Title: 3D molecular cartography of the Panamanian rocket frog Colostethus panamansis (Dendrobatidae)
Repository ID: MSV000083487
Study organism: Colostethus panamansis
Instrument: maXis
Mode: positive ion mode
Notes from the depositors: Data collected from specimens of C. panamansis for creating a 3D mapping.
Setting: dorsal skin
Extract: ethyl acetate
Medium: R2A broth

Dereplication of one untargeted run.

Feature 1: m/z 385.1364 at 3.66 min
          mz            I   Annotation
      97.027            6
      97.053            6
     110.060            5    C6H8NO+
     110.075            6
     134.028           40
     136.024            8   C3H6NO5+
     136.060          100  C4H10NO4+
     155.082            6
     156.070            5
     169.064            6    C12H9O+
     169.140            8
     178.102            6
     180.078            5 C11H11NNa+
     182.090            7
     183.069            5
     184.016            5
     185.107            8
     188.072           11 C11H10NO2+
     188.971            5
     195.111           11
     204.019            5
     206.060            5   C14H8NO+
     217.055            5
     220.179            6
     234.057            6  C15H8NO2+
     236.081            7
     242.076            5
     256.024            5 C11H7NNaO5+
     270.061            6
     300.044            6
     318.065            6
     325.063            5
     359.185            5
     365.128            6
     378.694            5
     383.156            5
-> Composition C18H22N2NaO6+; not identified further. This ion alone may not settle the call.

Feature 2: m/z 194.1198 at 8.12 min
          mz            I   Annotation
     107.049           66 C7H7O+ (loss of C4H9NO)
     108.054           16
     110.070            6
     113.101            6
     115.055            6 C9H7+ (loss of C2H9NO2)
     135.044          100 C8H7O2+ (loss of C3H9N)
     136.047           12
     137.047            6
     140.069            5 C7H10NO2+ (loss of C4H6)
     146.066            7
     149.045            5
-> Composition C11H16NO2+; not identified further.
